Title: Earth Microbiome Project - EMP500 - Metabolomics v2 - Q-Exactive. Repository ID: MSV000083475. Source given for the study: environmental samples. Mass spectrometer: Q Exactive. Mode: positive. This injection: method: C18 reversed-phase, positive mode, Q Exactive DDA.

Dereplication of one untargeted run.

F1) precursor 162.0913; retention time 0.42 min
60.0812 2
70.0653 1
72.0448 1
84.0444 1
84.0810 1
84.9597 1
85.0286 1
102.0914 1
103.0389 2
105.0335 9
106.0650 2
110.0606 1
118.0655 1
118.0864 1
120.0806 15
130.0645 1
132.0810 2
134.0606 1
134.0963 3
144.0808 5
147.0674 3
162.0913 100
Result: Ion C10H12NO+, likely [M+H]+ of C10H11NO; structure open.
Peak formulas, by exact mass: 70.0653 C4H8N+ (C6H4O lost); 72.0448 C3H6NO+ (C7H6 lost); 84.0444 C4H6NO+ (C6H6 lost); 105.0335 C7H5O+ (C3H7N lost); 106.0650 C7H8N+ (C3H4O lost); 110.0606 C6H8NO+ (C4H4 lost); 118.0655 C8H8N+ (C2H4O lost); 120.0806 C8H10N+ (C2H2O lost); 130.0645 C9H8N+ (CH4O lost); 132.0810 C9H10N+ (CH2O lost); 134.0606 C8H8NO+ (C2H4 lost); 134.0963 C9H12N+ (CO lost); 144.0808 C10H10N+ (H2O lost); 147.0674 C9H9NO+•; 162.0913 C10H12NO+ (precursor)

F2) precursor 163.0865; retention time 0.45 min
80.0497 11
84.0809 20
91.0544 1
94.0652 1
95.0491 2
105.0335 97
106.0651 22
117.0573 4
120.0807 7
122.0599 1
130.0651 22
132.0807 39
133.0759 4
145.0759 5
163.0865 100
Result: Ion formula C9H11N2O+; adduct and structure open.
Peak formulas, by exact mass: 80.0497 C5H6N+ (C4H5NO lost); 105.0335 C7H5O+ (C2H6N2 lost); 106.0651 C7H8N+ (C2H3NO lost); 120.0807 C8H10N+ (HNCO lost); 145.0759 C9H9N2+ (H2O lost); 163.0865 C9H11N2O+ (precursor)

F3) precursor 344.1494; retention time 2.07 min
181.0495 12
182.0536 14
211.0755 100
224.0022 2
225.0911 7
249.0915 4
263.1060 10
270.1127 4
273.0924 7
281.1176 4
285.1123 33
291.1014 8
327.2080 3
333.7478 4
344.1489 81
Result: Best ion formula, uncertain: C19H22NO5+.
Peak formulas, by exact mass: 181.0495 C9H9O4+ (C10H13NO lost); 211.0755 C14H11O2+ (C5H11NO3 lost); 225.0911 C15H13O2+ (C4H9NO3 lost); 249.0915 C17H13O2+ (C2H9NO3 lost); 263.1060 C18H15O2+ (CH7NO3 lost); 270.1127 C16H16NO3+ (C3H6O2 lost); 281.1176 C18H17O3+ (CH5NO2 lost); 285.1123 C17H17O4+ (C2H5NO lost); 291.1014 C19H15O3+ (2 H2O + NH3 lost); 344.1489 C19H22NO5+ (precursor)

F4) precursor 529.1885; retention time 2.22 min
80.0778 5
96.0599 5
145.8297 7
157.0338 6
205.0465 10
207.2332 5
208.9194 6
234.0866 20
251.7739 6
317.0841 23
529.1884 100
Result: Ion C22H34NaO13+, likely [M+Na]+ of C22H34O13; structure open.
Peak formulas, by exact mass: 157.0338 C3H9O7+; 205.0465 C9H10NaO4+; 234.0866 C11H15NaO4+•; 317.0841 C11H18NaO9+; 529.1884 C22H34NaO13+ (precursor)

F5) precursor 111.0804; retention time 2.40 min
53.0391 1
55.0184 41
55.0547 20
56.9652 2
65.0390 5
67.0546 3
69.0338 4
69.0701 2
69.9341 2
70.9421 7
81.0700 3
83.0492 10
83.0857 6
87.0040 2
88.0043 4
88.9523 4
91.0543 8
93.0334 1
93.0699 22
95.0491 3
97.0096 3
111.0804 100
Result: Ion formula C7H11O+; adduct and structure open.
Peak formulas, by exact mass: 55.0184 C3H3O+ (C4H8 lost); 55.0547 C4H7+ (C3H4O lost); 65.0390 C5H5+ (C2H6O lost); 67.0546 C5H7+ (C2H4O lost); 69.0338 C4H5O+ (C3H6 lost); 69.0701 C5H9+ (C2H2O lost); 81.0700 C6H9+ (CH2O lost); 83.0492 C5H7O+ (C2H4 lost); 83.0857 C6H11+ (CO lost); 93.0699 C7H9+ (H2O lost); 95.0491 C6H7O+ (CH4 lost); 111.0804 C7H11O+ (precursor)

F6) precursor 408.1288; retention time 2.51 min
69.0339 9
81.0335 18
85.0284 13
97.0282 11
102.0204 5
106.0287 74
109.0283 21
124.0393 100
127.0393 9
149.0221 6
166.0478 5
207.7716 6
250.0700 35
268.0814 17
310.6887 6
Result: Ion C19H22NO9+, likely [M+H]+ of C19H21NO9; structure open. Class: Organooxygen compounds.
Ranked candidates for C19H21NO9 [M+H]+: COc1cc(O)ccc1OC1OC(COC(=O)c2cccnc2)C(O)C(O)C1O (in silico) 10%; COc1cc(OC2OC(COC(=O)c3cccnc3)C(O)C(O)C2O)ccc1O (in silico) 4%; other 86%
Peak formulas, by exact mass: 69.0339 C4H5O+; 81.0335 C5H5O+; 85.0284 C4H5O2+; 97.0282 C5H5O2+; 106.0287 C6H4NO+; 109.0283 C6H5O2+; 124.0393 C6H6NO2+; 127.0393 C6H7O3+; 250.0700 C12H12NO5+ (C7H10O4 lost); 268.0814 C12H14NO6+ (C7H8O3 lost)

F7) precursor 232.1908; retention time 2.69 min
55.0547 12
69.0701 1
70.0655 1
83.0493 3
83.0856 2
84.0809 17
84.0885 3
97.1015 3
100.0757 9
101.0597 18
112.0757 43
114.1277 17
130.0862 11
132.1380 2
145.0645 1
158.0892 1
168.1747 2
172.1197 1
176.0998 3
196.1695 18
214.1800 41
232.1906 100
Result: Ion C12H26NO3+, likely [M+H]+ of C12H25NO3; structure open.
Peak formulas, by exact mass: 55.0547 C4H7+ (C8H19NO3 lost); 83.0493 C5H7O+ (C7H19NO2 lost); 83.0856 C6H11+ (C6H15NO3 lost); 84.0809 C5H10N+ (C7H16O3 lost); 97.1015 C7H13+ (C5H13NO3 lost); 100.0757 C5H10NO+ (C7H16O2 lost); 101.0597 C5H9O2+ (C7H17NO lost); 112.0757 C6H10NO+ (C6H16O2 lost); 114.1277 C7H16N+ (C5H10O3 lost); 130.0862 C6H12NO2+ (C6H14O lost); 132.1380 C7H18NO+ (C5H8O2 lost); 168.1747 C11H22N+ (CH2O2 + H2O lost); 196.1695 C12H22NO+ (2 H2O lost); 214.1800 C12H24NO2+ (H2O lost); 232.1906 C12H26NO3+ (precursor)

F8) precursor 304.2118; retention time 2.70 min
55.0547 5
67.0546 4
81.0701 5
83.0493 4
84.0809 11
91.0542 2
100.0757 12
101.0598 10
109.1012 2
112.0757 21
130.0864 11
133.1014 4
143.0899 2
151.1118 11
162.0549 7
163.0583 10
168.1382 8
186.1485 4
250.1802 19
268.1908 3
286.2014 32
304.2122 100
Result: Ion C15H30NO5+, likely [M+H]+ of C15H29NO5; structure open. Class: Fatty Acyls.
Ranked candidates for C15H29NO5 [M+H]+: O=C(O)CCCCCCCC(O)CNCCCCC(=O)O (in silico) 11%; other 89%
Peak formulas, by exact mass: 55.0547 C4H7+; 67.0546 C5H7+; 81.0701 C6H9+; 83.0493 C5H7O+; 84.0809 C5H10N+; 91.0542 C7H7+; 100.0757 C5H10NO+; 101.0598 C5H9O2+; 109.1012 C8H13+ (C7H17NO5 lost); 112.0757 C6H10NO+ (C9H20O4 lost); 130.0864 C6H12NO2+ (C9H18O3 lost); 133.1014 C10H13+ (C5H17NO5 lost); 151.1118 C10H15O+ (C5H15NO4 lost); 168.1382 C10H18NO+ (C5H12O4 lost); 186.1485 C10H20NO2+ (C5H10O3 lost); 250.1802 C15H24NO2+ (3 H2O lost); 268.1908 C15H26NO3+ (2 H2O lost); 286.2014 C15H28NO4+ (H2O lost); 304.2122 C15H30NO5+ (precursor)

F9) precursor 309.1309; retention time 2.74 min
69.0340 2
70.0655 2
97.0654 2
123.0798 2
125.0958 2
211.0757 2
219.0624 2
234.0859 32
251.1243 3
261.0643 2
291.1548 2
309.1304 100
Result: Ion C14H22NaO6+, likely [M+Na]+ of C14H22O6; structure open.
Ranked candidates for C14H22O6 [M+Na]+: COc1cc(CCCO)cc(OC)c1OC(CO)CO 50%; other 50%
Peak formulas, by exact mass: 69.0340 C4H5O+; 97.0654 C6H9O+; 123.0798 C8H11O+ (C6H11NaO5 lost); 125.0958 C8H13O+ (C6H9NaO5 lost); 219.0624 C10H12NaO4+ (C4H10O2 lost); 234.0859 C11H15NaO4+•; 309.1304 C14H22NaO6+ (precursor)

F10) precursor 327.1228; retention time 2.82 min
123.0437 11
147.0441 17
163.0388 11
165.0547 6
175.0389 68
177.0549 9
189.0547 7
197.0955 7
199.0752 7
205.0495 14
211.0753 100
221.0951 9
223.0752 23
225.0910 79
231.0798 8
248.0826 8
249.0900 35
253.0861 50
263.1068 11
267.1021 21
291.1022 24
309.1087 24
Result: Ion formula C19H19O5+; adduct and structure open.
Peak formulas, by exact mass: 123.0437 C7H7O2+; 147.0441 C9H7O2+ (C10H12O3 lost); 163.0388 C9H7O3+ (C10H12O2 lost); 165.0547 C9H9O3+ (C10H10O2 lost); 175.0389 C10H7O3+ (C9H12O2 lost); 177.0549 C10H9O3+ (C9H10O2 lost); 189.0547 C11H9O3+ (C8H10O2 lost); 197.0955 C14H13O+ (C5H6O4 lost); 199.0752 C13H11O2+ (C6H8O3 lost); 205.0495 C11H9O4+ (C8H10O lost); 211.0753 C14H11O2+ (C5H8O3 lost); 221.0951 C16H13O+ (C3H6O4 lost); 223.0752 C15H11O2+ (C4H8O3 lost); 225.0910 C15H13O2+ (C4H6O3 lost); 231.0798 C17H11O+ (C2H8O4 lost); 249.0900 C17H13O2+ (C2H6O3 lost); 253.0861 C16H13O3+ (C3H6O2 lost); 263.1068 C18H15O2+ (CH2O2 + H2O lost); 267.1021 C17H15O3+ (C2H4O2 lost); 291.1022 C19H15O3+ (2 H2O lost)

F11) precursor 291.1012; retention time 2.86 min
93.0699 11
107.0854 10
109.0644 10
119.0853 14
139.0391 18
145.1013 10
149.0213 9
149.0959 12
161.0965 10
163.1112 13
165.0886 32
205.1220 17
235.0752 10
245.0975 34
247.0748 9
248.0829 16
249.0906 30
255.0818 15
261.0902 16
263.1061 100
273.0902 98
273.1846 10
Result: Ion formula C19H15O3+; adduct and structure open.
Peak formulas, by exact mass: 93.0699 C7H9+ (C12H6O3 lost); 109.0644 C7H9O+ (C12H6O2 lost); 139.0391 C7H7O3+ (C12H8 lost); 235.0752 C16H11O2+ (C3H4O lost); 247.0748 C17H11O2+ (C2H4O lost); 248.0829 C17H12O2+•; 249.0906 C17H13O2+ (C2H2O lost); 261.0902 C18H13O2+ (CH2O lost); 263.1061 C18H15O2+ (CO lost); 273.0902 C19H13O2+ (H2O lost)

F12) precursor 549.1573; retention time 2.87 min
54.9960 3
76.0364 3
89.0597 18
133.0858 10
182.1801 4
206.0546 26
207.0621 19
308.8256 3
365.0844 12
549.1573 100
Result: Ion C24H30NaO13+, likely [M+Na]+ of C24H30O13; structure open.
Ranked candidates for C24H30O13 [M+Na]+: COc1cc(C(=O)OCC2OC(Oc3c(OC)cc(CO)cc3OC)C(O)C(O)C2O)cc(OC)c1O (in silico) 16%; COc1cc(C(=O)OCC2OC(Oc3cc(OC)c(OC)c(OC)c3)C(O)C(O)C2O)cc(OC)c1O 7%; COc1cc(OC)c(OC2OC(COC(=O)c3cc(OC)c(O)c(OC)c3)C(O)C(O)C2O)c(OC)c1 (in silico) 3%; other 74%
Peak formulas, by exact mass: 89.0597 C4H9O2+; 133.0858 C6H13O3+; 206.0546 C9H11NaO4+•; 207.0621 C9H12NaO4+; 365.0844 C15H18NaO9+ (C9H12O4 lost); 549.1573 C24H30NaO13+ (precursor)

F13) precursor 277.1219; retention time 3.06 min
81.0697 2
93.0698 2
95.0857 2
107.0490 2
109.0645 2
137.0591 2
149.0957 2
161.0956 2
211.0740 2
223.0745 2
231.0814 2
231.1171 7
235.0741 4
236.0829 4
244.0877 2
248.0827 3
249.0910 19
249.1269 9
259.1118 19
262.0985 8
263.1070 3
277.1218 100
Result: Ion formula C19H17O2+; adduct and structure open.
Ranked candidates for C19H18O3 [M+H-H2O]+: CC12c3ccc4c(c3C(=O)c3occ(c31)CCC2O)CCC4 6%; O=C1C=CCCc2ccc(O)c(c2)-c2cc(ccc2O)CC1 4%; other 90%
Peak formulas, by exact mass: 81.0697 C6H9+ (C13H8O2 lost); 93.0698 C7H9+ (C12H8O2 lost); 95.0857 C7H11+ (C12H6O2 lost); 107.0490 C7H7O+ (C12H10O lost); 109.0645 C7H9O+ (C12H8O lost); 137.0591 C8H9O2+ (C11H8 lost); 161.0956 C11H13O+ (C8H4O lost); 223.0745 C15H11O2+ (C4H6 lost); 231.0814 C17H11O+ (C2H6O lost); 231.1171 C18H15+ (CH2O2 lost); 236.0829 C16H12O2+•; 248.0827 C17H12O2+•; 249.0910 C17H13O2+ (C2H4 lost); 249.1269 C18H17O+ (CO lost); 259.1118 C19H15O+ (H2O lost); 262.0985 C18H14O2+•; 263.1070 C18H15O2+ (CH2 lost); 277.1218 C19H17O2+ (precursor)

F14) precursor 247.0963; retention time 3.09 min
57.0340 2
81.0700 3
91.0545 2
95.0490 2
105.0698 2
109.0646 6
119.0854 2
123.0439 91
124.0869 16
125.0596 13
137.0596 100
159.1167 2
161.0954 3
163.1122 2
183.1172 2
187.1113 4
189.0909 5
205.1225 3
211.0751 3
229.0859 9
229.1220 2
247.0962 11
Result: Ion C14H15O4+, likely [M+H]+ of C14H14O4; structure open.
Ranked candidates for C14H14O4 [M+H]+: 5-[2-(3,5-dihydroxyphenyl)ethyl]benzene-1,3-diol, Oc1cc(O)cc(CCc2cc(O)cc(O)c2)c1 14%; 4-[2-(3,5-dihydroxyphenyl)ethyl]benzene-1,3-diol, Oc1cc(O)cc(CCc2ccc(O)cc2O)c1 10%; Oc1cc(O)cc(CCc2ccc(O)c(O)c2)c1 8%; other 68%
Peak formulas, by exact mass: 109.0646 C7H9O+ (C7H6O3 lost); 123.0439 C7H7O2+ (C7H8O2 lost); 125.0596 C7H9O2+ (C7H6O2 lost); 137.0596 C8H9O2+ (C6H6O2 lost); 189.0909 C12H13O2+ (C2H2O2 lost); 229.0859 C14H13O3+ (H2O lost); 247.0962 C14H15O4+ (precursor)

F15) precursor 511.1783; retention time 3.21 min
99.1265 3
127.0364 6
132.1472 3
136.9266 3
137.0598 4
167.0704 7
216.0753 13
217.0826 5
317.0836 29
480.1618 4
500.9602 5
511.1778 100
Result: Ion C22H32NaO12+, likely [M+Na]+ of C22H32O12; structure open.
Ranked candidates for C22H32O12 [M+Na]+: C=CCc1cc(OC)c(OC2OC(COC3OCC(O)(CO)C3O)C(O)C(O)C2O)c(OC)c1 (in silico) 6%; CC=Cc1cc(OC)c(OC2OC(COC3OCC(O)C(O)C3O)C(O)C(O)C2O)c(OC)c1 4%; other 90%
Peak formulas, by exact mass: 127.0364 C4H8NaO3+; 137.0598 C8H9O2+; 167.0704 C9H11O3+; 216.0753 C11H13NaO3+•; 217.0826 C11H14NaO3+; 317.0836 C11H18NaO9+ (C11H14O3 lost); 511.1778 C22H32NaO12+ (precursor)

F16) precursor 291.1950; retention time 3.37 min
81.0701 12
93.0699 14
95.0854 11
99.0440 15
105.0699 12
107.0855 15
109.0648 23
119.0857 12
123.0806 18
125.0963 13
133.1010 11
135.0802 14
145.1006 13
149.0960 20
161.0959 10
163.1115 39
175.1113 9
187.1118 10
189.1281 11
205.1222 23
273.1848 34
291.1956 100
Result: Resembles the [M+H-2H2O]+ spectrum of Dihydroartemisinin (CC1CCC2C(C)C(O)OC3OC4(C)CCC1C32OO4, m/z 249.1485); the precursor differs by +C3H6. Ion formula C18H27O3+. The scaffold is a hypothesis.
Peak formulas, by exact mass: 81.0701 C6H9+; 93.0699 C7H9+ (C11H18O3 lost); 95.0854 C7H11+ (C11H16O3 lost); 105.0699 C8H9+ (C10H18O3 lost); 107.0855 C8H11+ (C10H16O3 lost); 109.0648 C7H9O+ (C11H18O2 lost); 119.0857 C9H11+ (C9H16O3 lost); 123.0806 C8H11O+ (C10H16O2 lost); 125.0963 C8H13O+ (C10H14O2 lost); 133.1010 C10H13+ (C8H14O3 lost); 135.0802 C9H11O+ (C9H16O2 lost); 145.1006 C11H13+ (C7H14O3 lost); 149.0960 C10H13O+ (C8H14O2 lost); 161.0959 C11H13O+ (C7H14O2 lost); 163.1115 C11H15O+ (C7H12O2 lost); 175.1113 C12H15O+ (C6H12O2 lost); 189.1281 C13H17O+ (C5H10O2 lost); 273.1848 C18H25O2+ (H2O lost); 291.1956 C18H27O3+ (precursor)

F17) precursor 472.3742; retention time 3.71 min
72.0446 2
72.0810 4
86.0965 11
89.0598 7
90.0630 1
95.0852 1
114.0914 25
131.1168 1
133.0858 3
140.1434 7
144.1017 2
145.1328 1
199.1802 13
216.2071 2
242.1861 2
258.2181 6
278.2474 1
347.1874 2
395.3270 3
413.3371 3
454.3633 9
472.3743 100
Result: Ion C25H50N3O5+, likely [M+H]+ of C25H49N3O5; structure open.
Peak formulas, by exact mass: 72.0446 C3H6NO+; 72.0810 C4H10N+; 86.0965 C5H12N+; 95.0852 C7H11+; 114.0914 C6H12NO+; 140.1434 C9H18N+; 144.1017 C7H14NO2+; 199.1802 C11H23N2O+; 216.2071 C11H26N3O+; 242.1861 C12H24N3O2+; 258.2181 C13H28N3O2+; 278.2474 C18H32NO+ (C7H18N2O4 lost); 395.3270 C23H43N2O3+ (C2H7NO2 lost); 413.3371 C23H45N2O4+ (C2H5NO lost); 454.3633 C25H48N3O4+ (H2O lost); 472.3743 C25H50N3O5+ (precursor)

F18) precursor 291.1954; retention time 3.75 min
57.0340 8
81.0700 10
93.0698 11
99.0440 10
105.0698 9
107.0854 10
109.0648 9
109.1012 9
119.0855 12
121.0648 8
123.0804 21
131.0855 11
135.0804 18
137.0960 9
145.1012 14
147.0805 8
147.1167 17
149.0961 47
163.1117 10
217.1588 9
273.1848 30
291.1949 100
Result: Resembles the [M+H]+ spectrum of FA 18:4;O (m/z 293.2111); the precursor differs by -H2. Likely C18H26O3, observed as [M+H]+. The link is tentative.
Peak formulas, by exact mass: 81.0700 C6H9+; 93.0698 C7H9+ (C11H18O3 lost); 105.0698 C8H9+ (C10H18O3 lost); 107.0854 C8H11+ (C10H16O3 lost); 109.0648 C7H9O+ (C11H18O2 lost); 109.1012 C8H13+ (C10H14O3 lost); 119.0855 C9H11+ (C9H16O3 lost); 121.0648 C8H9O+ (C10H18O2 lost); 123.0804 C8H11O+ (C10H16O2 lost); 131.0855 C10H11+ (C8H16O3 lost); 135.0804 C9H11O+ (C9H16O2 lost); 137.0960 C9H13O+ (C9H14O2 lost); 145.1012 C11H13+ (C7H14O3 lost); 147.0805 C10H11O+ (C8H16O2 lost); 147.1167 C11H15+ (C7H12O3 lost); 149.0961 C10H13O+ (C8H14O2 lost); 163.1117 C11H15O+ (C7H12O2 lost); 273.1848 C18H25O2+ (H2O lost); 291.1949 C18H27O3+ (precursor)

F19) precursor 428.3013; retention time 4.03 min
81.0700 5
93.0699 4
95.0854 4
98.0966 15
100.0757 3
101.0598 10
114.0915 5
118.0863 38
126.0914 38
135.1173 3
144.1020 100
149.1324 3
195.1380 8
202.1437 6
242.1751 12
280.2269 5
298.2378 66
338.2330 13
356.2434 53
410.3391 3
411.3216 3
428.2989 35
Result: Ion C23H42NO6+; neutral C23H41NO6, RDBE 4; structure open.
Peak formulas, by exact mass: 81.0700 C6H9+; 95.0854 C7H11+; 98.0966 C6H12N+; 101.0598 C5H9O2+; 114.0915 C6H12NO+; 118.0863 C5H12NO2+; 126.0914 C7H12NO+; 144.1020 C7H14NO2+; 195.1380 C12H19O2+; 202.1437 C10H20NO3+; 242.1751 C13H24NO3+ (C10H18O3 lost); 280.2269 C17H30NO2+ (C6H12O4 lost); 298.2378 C17H32NO3+ (C6H10O3 lost); 338.2330 C19H32NO4+ (C4H10O2 lost); 356.2434 C19H34NO5+ (C4H8O lost); 428.2989 C23H42NO6+ (precursor)

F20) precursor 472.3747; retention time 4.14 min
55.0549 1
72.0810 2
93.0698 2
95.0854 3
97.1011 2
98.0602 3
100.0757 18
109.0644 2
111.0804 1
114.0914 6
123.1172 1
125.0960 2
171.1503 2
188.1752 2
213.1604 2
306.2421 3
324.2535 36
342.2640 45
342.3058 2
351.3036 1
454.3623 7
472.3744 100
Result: Ion formula C25H50N3O5+; adduct and structure open.
Peak formulas, by exact mass: 72.0810 C4H10N+; 93.0698 C7H9+; 95.0854 C7H11+; 97.1011 C7H13+; 98.0602 C5H8NO+; 100.0757 C5H10NO+; 114.0914 C6H12NO+; 125.0960 C8H13O+; 188.1752 C9H22N3O+; 213.1604 C11H21N2O2+; 324.2535 C19H34NO3+ (C6H16N2O2 lost); 342.2640 C19H36NO4+ (C6H14N2O lost); 454.3623 C25H48N3O4+ (H2O lost); 472.3744 C25H50N3O5+ (precursor)
